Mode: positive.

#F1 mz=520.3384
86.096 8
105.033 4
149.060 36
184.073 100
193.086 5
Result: [M+H]+ of LPC 18:2, C26H50NO7P (rule-based lipid annotation). Observed at 371 s.
Fragment ions: 193.086 C11H13O3+; 184.073 C5H15NO4P+; 149.060 C9H9O2+; 86.096 C5H12N+

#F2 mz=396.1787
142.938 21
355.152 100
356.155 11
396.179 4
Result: Unassigned. Observed at 367 s.

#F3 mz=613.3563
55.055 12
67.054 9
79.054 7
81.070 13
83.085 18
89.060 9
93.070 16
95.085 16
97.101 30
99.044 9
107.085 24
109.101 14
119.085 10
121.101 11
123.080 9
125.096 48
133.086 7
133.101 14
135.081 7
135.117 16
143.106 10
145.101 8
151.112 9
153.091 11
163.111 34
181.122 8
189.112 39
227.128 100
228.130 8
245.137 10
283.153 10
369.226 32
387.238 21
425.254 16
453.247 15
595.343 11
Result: Ion C32H53O11+, likely [M+H]+ of C32H52O11; structure open. Confidence 0.92. Observed at 366 s.
Fragment ions: 453.247 C24H37O8+; 425.254 C23H37O7+; 387.238 C20H35O7+; 369.226 C20H33O6+; 283.153 C15H23O5+; 245.137 C12H21O5+; 227.128 C12H19O4+; 189.112 C9H17O4+; 181.122 C11H17O2+; 163.111 C11H15O+; 153.091 C9H13O2+; 151.112 C10H15O+; 145.101 C11H13+; 143.106 C8H15O2+; 135.117 C10H15+; 135.081 C9H11O+; 133.101 C10H13+; 133.086 C6H13O3+; 125.096 C8H13O+; 123.080 C8H11O+; 121.101 C9H13+; 119.085 C9H11+; 109.101 C8H13+; 107.085 C8H11+; 99.044 C5H7O2+; 97.101 C7H13+; 95.085 C7H11+; 93.070 C7H9+; 89.060 C4H9O2+; 83.085 C6H11+; 81.070 C6H9+; 79.054 C6H7+; 67.054 C5H7+; 55.055 C4H7+

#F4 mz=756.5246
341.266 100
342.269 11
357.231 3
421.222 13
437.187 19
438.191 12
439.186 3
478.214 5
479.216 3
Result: Unassigned. Observed at 377 s.

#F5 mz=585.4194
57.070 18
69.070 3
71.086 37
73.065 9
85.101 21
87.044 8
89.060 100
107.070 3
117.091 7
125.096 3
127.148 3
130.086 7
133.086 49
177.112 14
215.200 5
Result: Composition C29H61O11+; not identified further. Class: Organooxygen compounds. Confidence 0.99. Observed at 369 s.
Fragment ions: 215.200 C13H27O2+; 177.112 C8H17O4+; 133.086 C6H13O3+; 117.091 C6H13O2+; 89.060 C4H9O2+; 87.044 C4H7O2+; 85.101 C6H13+; 73.065 C4H9O+; 71.086 C5H11+; 57.070 C4H9+

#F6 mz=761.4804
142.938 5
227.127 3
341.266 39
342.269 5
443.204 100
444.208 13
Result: Not annotated. Observed at 376 s.

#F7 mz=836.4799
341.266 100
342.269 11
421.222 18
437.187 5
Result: No confident match or formula. Observed at 377 s.

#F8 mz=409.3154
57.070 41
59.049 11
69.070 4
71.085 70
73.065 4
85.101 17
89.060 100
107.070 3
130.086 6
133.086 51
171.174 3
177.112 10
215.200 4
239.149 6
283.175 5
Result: Ion C21H45O7+, likely [M+H]+ of C21H44O7; structure open. Class: Organooxygen compounds. Confidence 0.99. Observed at 365 s.
Possible structures for C21H44O7 [M+H]+ (probability): CCCCCCCCCOCCOCCOCCOCCOCCOCCO 0.30; CC(C)CCCCCCOCCOCCOCCOCCOCCOCCO (in silico) 0.04; other 0.66
Fragment ions: 283.175 C12H27O7+; 239.149 C10H23O6+; 177.112 C8H17O4+; 133.086 C6H13O3+; 89.060 C4H9O2+; 85.101 C6H13+; 73.065 C4H9O+; 71.085 C5H11+; 59.049 C3H7O+; 57.070 C4H9+

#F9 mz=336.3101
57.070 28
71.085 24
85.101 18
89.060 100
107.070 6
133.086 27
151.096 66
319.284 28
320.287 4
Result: [M+NH4]+ of C18H38O4: Triethylene Glycol Monododecyl Ether, CCCCCCCCCCCCOCCOCCOCCO, or an isomer much like it. Class: Organooxygen compounds. Confidence 0.93. Observed at 375 s.
Possible structures for C18H38O4 [M+NH4]+ (probability): Triethylene Glycol Monododecyl Ether, CCCCCCCCCCCCOCCOCCOCCO 0.35; 2-[2-[2-(10-methylundecoxy)ethoxy]ethoxy]ethanol, CC(C)CCCCCCCCCOCCOCCOCCO 0.06; 2-[2-[2-(3-methylundecoxy)ethoxy]ethoxy]ethanol, CCCCCCCCC(C)CCOCCOCCOCCO 0.05; 2-[2-[2-(9-methylundecoxy)ethoxy]ethoxy]ethanol, CCC(C)CCCCCCCCOCCOCCOCCO 0.04; 2-[2-[2-(5-methylundecoxy)ethoxy]ethoxy]ethanol, CCCCCCC(C)CCCCOCCOCCOCCO 0.03; other 0.47
Fragment ions: 319.284 C18H39O4+ (NH3 lost); 151.096 C6H15O4+; 107.070 C4H11O3+; 85.101 C6H13+; 71.085 C5H11+; 57.070 C4H9+

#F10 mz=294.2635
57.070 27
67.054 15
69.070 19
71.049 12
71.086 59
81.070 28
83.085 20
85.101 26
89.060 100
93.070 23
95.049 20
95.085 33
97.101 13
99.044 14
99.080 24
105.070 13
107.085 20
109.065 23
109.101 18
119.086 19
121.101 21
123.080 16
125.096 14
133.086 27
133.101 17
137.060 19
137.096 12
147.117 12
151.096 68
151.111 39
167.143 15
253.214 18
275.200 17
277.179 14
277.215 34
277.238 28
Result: Ion C15H36NO4+, likely [M+NH4]+ of C15H32O4; structure open. Class: Organooxygen compounds. Confidence 0.96. Observed at 365 s.
Possible structures for C15H32O4 [M+NH4]+ (probability): 2-[2-(2-nonoxyethoxy)ethoxy]ethanol, CCCCCCCCCOCCOCCOCCO 0.44; 2-[2-[2-(6-methyloctoxy)ethoxy]ethoxy]ethanol, CCC(C)CCCCCOCCOCCOCCO 0.03; other 0.53
Fragment ions: 151.111 C10H15O+; 151.096 C6H15O4+; 147.117 C11H15+; 137.096 C9H13O+; 133.101 C10H13+; 125.096 C8H13O+; 123.080 C8H11O+; 121.101 C9H13+; 119.086 C9H11+; 109.101 C8H13+; 109.065 C7H9O+; 107.085 C8H11+; 105.070 C8H9+; 99.080 C6H11O+; 99.044 C5H7O2+; 97.101 C7H13+; 95.085 C7H11+; 95.049 C6H7O+; 93.070 C7H9+; 85.101 C6H13+; 83.085 C6H11+; 81.070 C6H9+; 71.086 C5H11+; 71.049 C4H7O+; 69.070 C5H9+; 67.054 C5H7+; 57.070 C4H9+

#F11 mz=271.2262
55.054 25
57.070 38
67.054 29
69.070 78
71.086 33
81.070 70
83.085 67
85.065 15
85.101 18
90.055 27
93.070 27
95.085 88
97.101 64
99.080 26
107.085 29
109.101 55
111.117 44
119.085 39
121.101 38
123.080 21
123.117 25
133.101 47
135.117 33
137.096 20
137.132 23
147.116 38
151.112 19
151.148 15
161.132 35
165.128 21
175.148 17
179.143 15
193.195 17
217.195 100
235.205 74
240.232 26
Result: Composition C16H31O3+; not identified further. Confidence 0.99. Observed at 366 s.
Fragment ions: 235.205 C16H27O+ (2 H2O lost); 217.195 C16H25+ (3 H2O lost); 193.195 C14H25+ (C2H6O3 lost); 175.148 C13H19+ (C3H12O3 lost); 151.148 C11H19+; 147.116 C11H15+; 137.132 C10H17+; 137.096 C9H13O+; 135.117 C10H15+; 133.101 C10H13+; 123.117 C9H15+; 123.080 C8H11O+; 121.101 C9H13+; 119.085 C9H11+; 111.117 C8H15+; 109.101 C8H13+; 107.085 C8H11+; 99.080 C6H11O+; 97.101 C7H13+; 95.085 C7H11+; 93.070 C7H9+; 85.101 C6H13+; 85.065 C5H9O+; 83.085 C6H11+; 81.070 C6H9+; 71.086 C5H11+; 69.070 C5H9+; 67.054 C5H7+; 57.070 C4H9+; 55.054 C4H7+

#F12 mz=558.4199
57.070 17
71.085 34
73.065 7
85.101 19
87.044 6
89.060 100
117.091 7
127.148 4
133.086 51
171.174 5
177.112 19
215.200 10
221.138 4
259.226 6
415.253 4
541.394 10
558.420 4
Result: Level 3: related to the [M+NH4]+ ion of Polidocanol, CCCCCCCCCCCCOCCOCCOCCOCCOCCOCCOCCOCCOCCO, with -C3H6 (-42.0470 Da). Ion C27H60NO10+, neutral C27H56O10. Reads as C3H6 fewer (shorter chain). Observed at 368 s.
Fragment ions: 558.420 C27H60NO10+ precursor; 541.394 C27H57O10+ (NH3 lost); 415.253 C18H39O10+; 259.226 C15H31O3+; 221.138 C10H21O5+; 215.200 C13H27O2+; 177.112 C8H17O4+; 171.174 C11H23O+; 133.086 C6H13O3+; 127.148 C9H19+; 117.091 C6H13O2+; 89.060 C4H9O2+; 87.044 C4H7O2+; 85.101 C6H13+; 73.065 C4H9O+; 71.085 C5H11+; 57.070 C4H9+

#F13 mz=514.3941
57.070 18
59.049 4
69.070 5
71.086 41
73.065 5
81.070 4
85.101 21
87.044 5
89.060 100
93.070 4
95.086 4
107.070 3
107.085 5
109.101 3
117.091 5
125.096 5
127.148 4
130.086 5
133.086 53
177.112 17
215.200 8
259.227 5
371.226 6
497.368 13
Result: Ion C25H56NO9+, likely [M+NH4]+ of C25H52O9; structure open. Class: Organooxygen compounds. Confidence 0.93. Observed at 375 s.
Possible structures for C25H52O9 [M+NH4]+ (probability): CCCCCCCCCOCCOCCOCCOCCOCCOCCOCCOCCO 0.46; CC(C)CCCCCCOCCOCCOCCOCCOCCOCCOCCOCCO (in silico) 0.03; other 0.51
Fragment ions: 497.368 C25H53O9+ (NH3 lost); 371.226 C16H35O9+; 259.227 C15H31O3+; 215.200 C13H27O2+; 177.112 C8H17O4+; 133.086 C6H13O3+; 127.148 C9H19+; 125.096 C8H13O+; 117.091 C6H13O2+; 107.085 C8H11+; 95.086 C7H11+; 93.070 C7H9+; 89.060 C4H9O2+; 87.044 C4H7O2+; 85.101 C6H13+; 81.070 C6H9+; 73.065 C4H9O+; 71.086 C5H11+; 69.070 C5H9+; 59.049 C3H7O+; 57.070 C4H9+

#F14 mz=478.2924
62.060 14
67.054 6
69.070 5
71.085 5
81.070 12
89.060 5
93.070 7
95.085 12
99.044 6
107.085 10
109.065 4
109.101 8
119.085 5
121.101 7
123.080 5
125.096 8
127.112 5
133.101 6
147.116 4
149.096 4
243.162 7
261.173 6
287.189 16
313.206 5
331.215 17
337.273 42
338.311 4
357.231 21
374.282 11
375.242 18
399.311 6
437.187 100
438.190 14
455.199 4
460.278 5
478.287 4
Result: [M+H]+ of LPE 18:2, C23H44NO7P (rule-based lipid annotation). Observed at 373 s.
Fragment ions: 478.287 C23H45NO7P+ precursor; 374.282 C20H41NO3P+; 337.273 C21H37O3+; 149.096 C10H13O+; 147.116 C11H15+; 133.101 C10H13+; 127.112 C8H15O+; 125.096 C8H13O+; 123.080 C8H11O+; 121.101 C9H13+; 119.085 C9H11+; 109.101 C8H13+; 109.065 C7H9O+; 107.085 C8H11+; 99.044 C5H7O2+; 95.085 C7H11+; 93.070 C7H9+; 89.060 C4H9O2+; 81.070 C6H9+; 71.085 C5H11+; 69.070 C5H9+; 67.054 C5H7+; 62.060 C2H8NO+

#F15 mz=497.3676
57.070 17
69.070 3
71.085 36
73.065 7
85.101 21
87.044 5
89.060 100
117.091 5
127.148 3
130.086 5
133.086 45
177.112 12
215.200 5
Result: Composition C25H53O9+; not identified further. Class: Organooxygen compounds. Confidence 0.99. Observed at 368 s.
Fragment ions: 215.200 C13H27O2+; 177.112 C8H17O4+; 133.086 C6H13O3+; 117.091 C6H13O2+; 89.060 C4H9O2+; 87.044 C4H7O2+; 85.101 C6H13+; 73.065 C4H9O+; 71.085 C5H11+; 57.070 C4H9+

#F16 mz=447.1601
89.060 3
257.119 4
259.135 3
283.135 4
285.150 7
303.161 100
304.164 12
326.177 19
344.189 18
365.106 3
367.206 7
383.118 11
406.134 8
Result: No annotation. Observed at 363 s.

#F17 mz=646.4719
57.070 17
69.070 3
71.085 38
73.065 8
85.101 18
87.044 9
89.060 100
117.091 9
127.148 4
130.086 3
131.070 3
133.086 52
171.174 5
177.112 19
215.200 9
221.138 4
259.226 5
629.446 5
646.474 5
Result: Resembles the [M+NH4]+ spectrum of Polidocanol (CCCCCCCCCCCCOCCOCCOCCOCCOCCOCCOCCOCCOCCO, m/z 600.4681); the precursor differs by +CH2O2. That gives C31H64O12 ([M+NH4]+). Treat the relationship as a lead only. Observed at 368 s.
Fragment ions: 646.474 C31H68NO12+ precursor; 629.446 C31H65O12+ (NH3 lost); 259.226 C15H31O3+; 221.138 C10H21O5+; 215.200 C13H27O2+; 177.112 C8H17O4+; 133.086 C6H13O3+; 131.070 C6H11O3+; 127.148 C9H19+; 117.091 C6H13O2+; 89.060 C4H9O2+; 87.044 C4H7O2+; 85.101 C6H13+; 73.065 C4H9O+; 71.085 C5H11+; 69.070 C5H9+; 57.070 C4H9+

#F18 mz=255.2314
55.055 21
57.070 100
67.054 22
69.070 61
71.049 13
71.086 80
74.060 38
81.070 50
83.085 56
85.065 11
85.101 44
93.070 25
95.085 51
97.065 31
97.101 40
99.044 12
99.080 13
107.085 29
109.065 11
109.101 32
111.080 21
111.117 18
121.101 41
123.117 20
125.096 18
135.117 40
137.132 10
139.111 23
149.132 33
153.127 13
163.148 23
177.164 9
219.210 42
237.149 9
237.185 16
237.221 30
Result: Composition C16H31O2+; not identified further. Class: Fatty Acyls. Confidence 1.00. Observed at 374 s.
Fragment ions: 237.221 C16H29O+ (H2O lost); 219.210 C16H27+ (2 H2O lost); 177.164 C13H21+ (C3H10O2 lost); 153.127 C10H17O+; 139.111 C9H15O+; 137.132 C10H17+; 135.117 C10H15+; 125.096 C8H13O+; 123.117 C9H15+; 121.101 C9H13+; 111.117 C8H15+; 111.080 C7H11O+; 109.101 C8H13+; 109.065 C7H9O+; 107.085 C8H11+; 99.080 C6H11O+; 99.044 C5H7O2+; 97.101 C7H13+; 97.065 C6H9O+; 95.085 C7H11+; 93.070 C7H9+; 85.101 C6H13+; 85.065 C5H9O+; 83.085 C6H11+; 81.070 C6H9+; 71.086 C5H11+; 71.049 C4H7O+; 69.070 C5H9+; 67.054 C5H7+; 57.070 C4H9+; 55.055 C4H7+

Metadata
Source given for the study: built environment
MS platform: Q Exactive
Preparation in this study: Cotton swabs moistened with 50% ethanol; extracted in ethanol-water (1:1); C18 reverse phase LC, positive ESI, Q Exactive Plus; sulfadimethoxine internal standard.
Method: C18 positive ESI Q Exactive Plus
Setting: office building
Surface location: garbage_can
Extract: 50% ethanol
Material: metal surface swab
Dataset: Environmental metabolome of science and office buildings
